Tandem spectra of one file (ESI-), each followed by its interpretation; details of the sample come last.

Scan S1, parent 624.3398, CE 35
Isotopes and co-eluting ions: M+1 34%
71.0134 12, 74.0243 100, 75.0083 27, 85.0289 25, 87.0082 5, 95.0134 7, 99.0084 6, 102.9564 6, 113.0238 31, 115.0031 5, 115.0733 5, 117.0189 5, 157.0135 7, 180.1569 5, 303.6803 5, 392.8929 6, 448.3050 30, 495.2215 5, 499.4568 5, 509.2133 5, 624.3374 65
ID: Likely formula C32H51NO11 ([M-H]-, ion C32H50NO11-). Retention time: 451 s.
Annotated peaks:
- 71.0134 = C3H3O2-
- 74.0243 = C2H4NO2-
- 75.0083 = C2H3O3-
- 85.0289 = C4H5O2-
- 87.0082 = C3H3O3-
- 95.0134 = C5H3O2-
- 99.0084 = C4H3O3-
- 113.0238 = C5H5O3-
- 115.0031 = C4H3O4-
- 117.0189 = C4H5O4-
- 157.0135 = C6H5O5-
- 448.3050 = C26H42NO5-
- 495.2215 = C25H35O10-
- 624.3374 = C32H50NO11- precursor
Possible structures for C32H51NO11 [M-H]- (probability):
- Glycochenodeoxycholic acid 3-glucuronide, CC(CCC(=O)NCC(=O)O)C1CCC2C3C(O)CC4CC(OC5OC(C(=O)O)C(O)C(O)C5O)CCC4(C)C3CCC12C, p=0.18
- CC(CCC(=O)NCC(=O)O)C1CCC2C3CCC4CC(OC5OC(C(=O)O)C(O)C(O)C5O)CCC4(C)C3CC(O)C12C (in silico), p=0.04
- something else, p=0.78

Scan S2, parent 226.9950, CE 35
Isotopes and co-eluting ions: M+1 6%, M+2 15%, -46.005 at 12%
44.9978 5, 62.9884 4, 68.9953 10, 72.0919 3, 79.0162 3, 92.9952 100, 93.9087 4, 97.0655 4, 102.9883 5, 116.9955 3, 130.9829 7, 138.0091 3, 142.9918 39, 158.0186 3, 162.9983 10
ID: Ion formula C5H2F7O2-; adduct and structure open. Retention time: 442 s.
Annotated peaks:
- 44.9978 = CHO2-
- 68.9953 = CF3-
- 92.9952 = C3F3-
- 142.9918 = C4F5-
- 162.9983 = C4HF6-

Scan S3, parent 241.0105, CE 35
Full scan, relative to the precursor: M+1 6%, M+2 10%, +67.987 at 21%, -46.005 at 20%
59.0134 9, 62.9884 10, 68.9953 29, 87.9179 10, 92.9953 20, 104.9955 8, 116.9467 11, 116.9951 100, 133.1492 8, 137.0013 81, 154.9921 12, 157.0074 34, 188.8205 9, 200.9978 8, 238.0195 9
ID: Ion formula C6H4F7O2-; adduct and structure open. Retention time: 448 s.
Annotated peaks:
- 59.0134 = C2H3O2-
- 62.9884 = CFO2-
- 68.9953 = CF3-
- 92.9953 = C3F3-
- 104.9955 = C4F3-
- 116.9951 = C5F3-
- 137.0013 = C5HF4-
- 157.0074 = C5H2F5-

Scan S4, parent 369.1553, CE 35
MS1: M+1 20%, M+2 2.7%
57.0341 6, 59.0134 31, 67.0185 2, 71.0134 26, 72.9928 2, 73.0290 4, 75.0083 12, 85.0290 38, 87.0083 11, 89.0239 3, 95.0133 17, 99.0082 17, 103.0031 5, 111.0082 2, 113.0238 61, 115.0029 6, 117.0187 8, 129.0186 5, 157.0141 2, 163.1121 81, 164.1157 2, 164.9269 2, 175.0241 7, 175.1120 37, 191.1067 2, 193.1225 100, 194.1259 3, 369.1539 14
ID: Likely formula C18H26O8 ([M-H]-, ion C18H25O8-). Retention time: 447 s.
Annotated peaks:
- 57.0341 = C3H5O-
- 59.0134 = C2H3O2-
- 71.0134 = C3H3O2-
- 75.0083 = C2H3O3-
- 85.0290 = C4H5O2-
- 87.0083 = C3H3O3-
- 95.0133 = C5H3O2-
- 99.0082 = C4H3O3-
- 103.0031 = C3H3O4-
- 113.0238 = C5H5O3-
- 115.0029 = C4H3O4-
- 117.0187 = C4H5O4-
- 129.0186 = C5H5O4-
- 163.1121 = C11H15O-
- 175.0241 = C6H7O6-
- 175.1120 = C12H15O-
- 193.1225 = C12H17O2-
- 369.1539 = C18H25O8- precursor

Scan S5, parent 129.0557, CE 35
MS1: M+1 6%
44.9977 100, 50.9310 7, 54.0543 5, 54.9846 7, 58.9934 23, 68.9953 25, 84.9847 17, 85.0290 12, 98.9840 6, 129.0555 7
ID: Ion formula C6H9O3-; adduct and structure open. Retention time: 450 s.
Annotated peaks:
- 44.9977 = CHO2-
- 85.0290 = C4H5O2-
- 129.0555 = C6H9O3- precursor

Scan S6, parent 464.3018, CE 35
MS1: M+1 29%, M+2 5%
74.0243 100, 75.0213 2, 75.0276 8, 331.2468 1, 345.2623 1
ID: Ion formula C26H42NO6-; adduct and structure open. Retention time: 454 s.
Annotated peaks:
- 74.0243 = C2H4NO2-

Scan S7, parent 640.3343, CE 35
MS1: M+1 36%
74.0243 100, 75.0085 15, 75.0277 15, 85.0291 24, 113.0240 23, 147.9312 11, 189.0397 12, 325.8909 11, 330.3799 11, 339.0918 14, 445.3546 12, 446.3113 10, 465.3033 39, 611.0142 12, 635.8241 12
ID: Tentative composition C32H50NO12-. Retention time: 445 s.
Annotated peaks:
- 74.0243 = C2H4NO2-
- 75.0085 = C2H3O3-
- 85.0291 = C4H5O2-
- 113.0240 = C5H5O3-
- 189.0397 = C7H9O6-
- 339.0918 = C12H19O11-
- 445.3546 = C28H47NO3-•
- 446.3113 = C23H44NO7-
- 465.3033 = C23H45O9-
Possible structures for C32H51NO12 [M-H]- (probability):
- CC(CCC(=O)NCC(=O)O)C1CCC2C3C(O)CC4CC(OC5OC(C(=O)O)C(O)C(O)C5O)CCC4(C)C3CC(O)C12C, p=0.11
- CC(CCC(=O)NCC(=O)O)C1CCC2C3CCC4CC(OC5OC(C(=O)O)C(O)C(O)C5O)CC(O)C4(C)C3CC(O)C12C, p=0.04
- something else, p=0.85

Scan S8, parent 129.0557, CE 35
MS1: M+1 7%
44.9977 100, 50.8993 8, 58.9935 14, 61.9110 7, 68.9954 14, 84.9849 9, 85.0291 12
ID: Ion formula C6H9O3-; adduct and structure open. Retention time: 440 s.
Annotated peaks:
- 44.9977 = CHO2-
- 85.0291 = C4H5O2-

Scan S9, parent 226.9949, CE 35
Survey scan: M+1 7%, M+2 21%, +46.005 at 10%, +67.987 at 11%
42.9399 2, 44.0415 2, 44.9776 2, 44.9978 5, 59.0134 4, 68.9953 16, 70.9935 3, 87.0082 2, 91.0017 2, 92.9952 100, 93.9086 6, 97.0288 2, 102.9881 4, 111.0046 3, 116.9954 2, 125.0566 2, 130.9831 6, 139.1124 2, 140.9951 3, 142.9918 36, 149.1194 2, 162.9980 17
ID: Ion formula C5H2F7O2-; adduct and structure open. Retention time: 456 s.
Annotated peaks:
- 44.9978 = CHO2-
- 68.9953 = CF3-
- 92.9952 = C3F3-
- 142.9918 = C4F5-
- 162.9980 = C4HF6-

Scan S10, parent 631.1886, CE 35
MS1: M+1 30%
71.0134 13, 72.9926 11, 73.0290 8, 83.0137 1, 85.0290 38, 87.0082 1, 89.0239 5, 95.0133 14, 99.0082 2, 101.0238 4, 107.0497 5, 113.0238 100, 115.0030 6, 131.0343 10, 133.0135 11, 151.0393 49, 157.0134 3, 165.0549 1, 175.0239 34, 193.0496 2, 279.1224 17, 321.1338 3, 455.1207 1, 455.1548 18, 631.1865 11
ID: Likely formula C27H36O17 ([M-H]-, ion C27H35O17-). Retention time: 442 s.
Annotated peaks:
- 71.0134 = C3H3O2-
- 72.9926 = C2HO3-
- 73.0290 = C3H5O2-
- 85.0290 = C4H5O2-
- 89.0239 = C3H5O3-
- 95.0133 = C5H3O2-
- 101.0238 = C4H5O3-
- 107.0497 = C7H7O-
- 113.0238 = C5H5O3-
- 115.0030 = C4H3O4-
- 131.0343 = C5H7O4-
- 133.0135 = C4H5O5-
- 151.0393 = C8H7O3-
- 175.0239 = C6H7O6-
- 279.1224 = C15H19O5-
- 455.1548 = C21H27O11-
- 631.1865 = C27H35O17- precursor

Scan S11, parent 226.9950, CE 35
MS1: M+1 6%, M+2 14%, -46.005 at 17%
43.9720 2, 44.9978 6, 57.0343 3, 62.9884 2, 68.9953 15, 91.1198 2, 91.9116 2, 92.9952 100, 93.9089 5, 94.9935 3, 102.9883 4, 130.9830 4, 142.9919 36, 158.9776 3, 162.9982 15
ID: Ion formula C5H2F7O2-; adduct and structure open. Retention time: 437 s.
Annotated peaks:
- 44.9978 = CHO2-
- 68.9953 = CF3-
- 92.9952 = C3F3-
- 142.9919 = C4F5-
- 162.9982 = C4HF6-

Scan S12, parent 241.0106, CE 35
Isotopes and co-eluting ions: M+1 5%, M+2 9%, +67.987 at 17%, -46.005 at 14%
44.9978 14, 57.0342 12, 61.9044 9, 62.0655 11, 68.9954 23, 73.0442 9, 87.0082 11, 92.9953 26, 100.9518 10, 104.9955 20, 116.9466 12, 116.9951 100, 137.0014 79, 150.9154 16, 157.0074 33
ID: Ion formula C6H4F7O2-; adduct and structure open. Retention time: 437 s.
Annotated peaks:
- 44.9978 = CHO2-
- 68.9954 = CF3-
- 92.9953 = C3F3-
- 104.9955 = C4F3-
- 116.9951 = C5F3-
- 137.0014 = C5HF4-
- 157.0074 = C5H2F5-

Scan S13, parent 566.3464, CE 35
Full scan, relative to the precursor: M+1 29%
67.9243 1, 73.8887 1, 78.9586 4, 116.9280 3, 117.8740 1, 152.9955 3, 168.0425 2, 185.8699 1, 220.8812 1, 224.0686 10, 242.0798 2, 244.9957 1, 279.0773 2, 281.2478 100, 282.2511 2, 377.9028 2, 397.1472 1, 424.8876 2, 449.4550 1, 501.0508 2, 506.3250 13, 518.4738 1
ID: [M+HCOO]- of LPC 18:1, C26H52NO7P (rule-based lipid annotation). Retention time: 449 s.
Annotated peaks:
- 78.9586 = O3P-
- 224.0686 = C7H15NO5P-
- 281.2478 = C18H33O2-

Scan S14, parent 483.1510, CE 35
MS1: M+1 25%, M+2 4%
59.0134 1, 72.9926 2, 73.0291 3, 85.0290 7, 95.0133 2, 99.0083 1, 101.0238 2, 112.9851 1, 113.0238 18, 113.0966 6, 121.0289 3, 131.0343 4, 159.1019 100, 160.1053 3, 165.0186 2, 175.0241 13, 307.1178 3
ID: Likely formula C22H28O12 ([M-H]-, ion C22H27O12-). Class: Organooxygen compounds. Retention time: 457 s.
Annotated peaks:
- 85.0290 = C4H5O2-
- 113.0238 = C5H5O3-
- 113.0966 = C7H13O-
- 131.0343 = C5H7O4-
- 159.1019 = C8H15O3-
- 175.0241 = C6H7O6-

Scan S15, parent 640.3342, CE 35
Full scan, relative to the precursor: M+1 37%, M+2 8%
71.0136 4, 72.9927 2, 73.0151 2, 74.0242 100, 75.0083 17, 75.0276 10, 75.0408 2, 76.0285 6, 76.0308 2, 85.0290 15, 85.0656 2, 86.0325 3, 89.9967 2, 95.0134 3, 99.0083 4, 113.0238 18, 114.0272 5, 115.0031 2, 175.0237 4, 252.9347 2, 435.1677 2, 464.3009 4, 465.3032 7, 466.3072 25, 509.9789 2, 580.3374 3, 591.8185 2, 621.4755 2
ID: Ion formula C32H50NO12-; adduct and structure open. Retention time: 453 s.
Annotated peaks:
- 71.0136 = C3H3O2-
- 74.0242 = C2H4NO2-
- 75.0083 = C2H3O3-
- 85.0290 = C4H5O2-
- 113.0238 = C5H5O3-
- 465.3032 = C23H45O9-
- 466.3072 = C30H42O4-•

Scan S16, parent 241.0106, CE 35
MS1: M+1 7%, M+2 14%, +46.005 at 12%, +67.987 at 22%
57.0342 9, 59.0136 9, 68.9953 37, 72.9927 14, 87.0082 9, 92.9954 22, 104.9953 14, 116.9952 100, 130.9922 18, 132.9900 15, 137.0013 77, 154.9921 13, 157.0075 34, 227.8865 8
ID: Ion formula C6H4F7O2-; adduct and structure open. Retention time: 456 s.
Annotated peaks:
- 59.0136 = C2H3O2-
- 68.9953 = CF3-
- 92.9954 = C3F3-
- 104.9953 = C4F3-
- 116.9952 = C5F3-
- 137.0013 = C5HF4-
- 157.0075 = C5H2F5-

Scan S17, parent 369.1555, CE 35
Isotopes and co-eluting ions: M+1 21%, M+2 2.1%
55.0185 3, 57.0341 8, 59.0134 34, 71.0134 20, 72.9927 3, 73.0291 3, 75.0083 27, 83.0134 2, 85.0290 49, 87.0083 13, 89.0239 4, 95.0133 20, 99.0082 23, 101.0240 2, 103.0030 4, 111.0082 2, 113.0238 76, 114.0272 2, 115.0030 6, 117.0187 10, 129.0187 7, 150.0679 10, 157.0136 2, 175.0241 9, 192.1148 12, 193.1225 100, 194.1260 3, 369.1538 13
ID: Likely formula C18H26O8 ([M-H]-, ion C18H25O8-). Retention time: 441 s.
Annotated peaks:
- 57.0341 = C3H5O-
- 59.0134 = C2H3O2-
- 71.0134 = C3H3O2-
- 75.0083 = C2H3O3-
- 85.0290 = C4H5O2-
- 87.0083 = C3H3O3-
- 95.0133 = C5H3O2-
- 99.0082 = C4H3O3-
- 113.0238 = C5H5O3-
- 115.0030 = C4H3O4-
- 117.0187 = C4H5O4-
- 129.0187 = C5H5O4-
- 175.0241 = C6H7O6-
- 192.1148 = C12H16O2-•
- 193.1225 = C12H17O2-
- 369.1538 = C18H25O8- precursor

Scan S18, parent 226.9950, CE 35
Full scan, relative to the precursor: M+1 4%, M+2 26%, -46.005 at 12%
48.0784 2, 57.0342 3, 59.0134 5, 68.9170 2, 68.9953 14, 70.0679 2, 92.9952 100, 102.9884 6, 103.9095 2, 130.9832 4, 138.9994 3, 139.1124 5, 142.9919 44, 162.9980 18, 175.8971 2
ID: Ion formula C5H2F7O2-; adduct and structure open. Retention time: 453 s.
Annotated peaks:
- 68.9953 = CF3-
- 92.9952 = C3F3-
- 142.9919 = C4F5-
- 162.9980 = C4HF6-

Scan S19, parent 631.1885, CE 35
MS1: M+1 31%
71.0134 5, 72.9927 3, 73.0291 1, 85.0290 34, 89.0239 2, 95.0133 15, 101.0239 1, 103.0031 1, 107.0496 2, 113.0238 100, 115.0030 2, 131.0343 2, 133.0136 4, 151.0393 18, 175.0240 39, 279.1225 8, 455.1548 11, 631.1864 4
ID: Likely formula C27H36O17 ([M-H]-, ion C27H35O17-). Retention time: 446 s.
Annotated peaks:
- 71.0134 = C3H3O2-
- 85.0290 = C4H5O2-
- 95.0133 = C5H3O2-
- 113.0238 = C5H5O3-
- 151.0393 = C8H7O3-
- 175.0240 = C6H7O6-
- 279.1225 = C15H19O5-
- 455.1548 = C21H27O11-
- 631.1864 = C27H35O17- precursor

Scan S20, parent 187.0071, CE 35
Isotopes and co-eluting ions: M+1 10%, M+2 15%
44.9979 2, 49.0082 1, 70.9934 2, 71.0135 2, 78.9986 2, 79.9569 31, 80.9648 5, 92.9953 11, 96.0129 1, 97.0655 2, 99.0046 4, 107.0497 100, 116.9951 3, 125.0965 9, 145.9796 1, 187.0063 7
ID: Likely formula C7H8O4S ([M-H]-, ion C7H7O4S-). Retention time: 445 s.
Annotated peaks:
- 80.9648 = HO3S-
- 107.0497 = C7H7O-
- 187.0063 = C7H7O4S- precursor
Possible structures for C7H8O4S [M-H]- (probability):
- p-Cresol sulfate, Cc1ccc(OS(=O)(=O)O)cc1, p=0.36
- o-cresol sulfate, Cc1ccccc1OS(=O)(=O)O, p=0.05
- something else, p=0.59

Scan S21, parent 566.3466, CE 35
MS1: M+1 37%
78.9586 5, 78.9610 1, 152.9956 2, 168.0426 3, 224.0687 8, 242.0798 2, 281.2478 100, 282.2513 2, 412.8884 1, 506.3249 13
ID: [M+HCOO]- of LPC 18:1, C26H52NO7P (rule-based lipid annotation). Retention time: 455 s.
Annotated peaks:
- 78.9586 = O3P-
- 224.0687 = C7H15NO5P-
- 281.2478 = C18H33O2-

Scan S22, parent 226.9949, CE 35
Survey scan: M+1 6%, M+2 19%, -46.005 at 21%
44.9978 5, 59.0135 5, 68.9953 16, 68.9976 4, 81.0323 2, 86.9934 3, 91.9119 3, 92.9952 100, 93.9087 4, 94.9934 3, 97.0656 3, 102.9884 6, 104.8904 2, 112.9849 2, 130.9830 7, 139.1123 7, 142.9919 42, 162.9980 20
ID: Ion formula C5H2F7O2-; adduct and structure open. Retention time: 449 s.
Annotated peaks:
- 44.9978 = CHO2-
- 68.9953 = CF3-
- 92.9952 = C3F3-
- 142.9919 = C4F5-
- 162.9980 = C4HF6-

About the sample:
Source: Homo sapiens
Mass spectrometer: Thermo Orbitrap Fusion Lumos Tribrid
This injection: material: bone marrow serum; clinical group: leukemia, long-term responder to CD19 CAR T therapy; time: day 28 after CAR T infusion; method: reversed-phase negative; treatment: CD19 CAR T cell therapy; sample source: Bone marrow serum
Data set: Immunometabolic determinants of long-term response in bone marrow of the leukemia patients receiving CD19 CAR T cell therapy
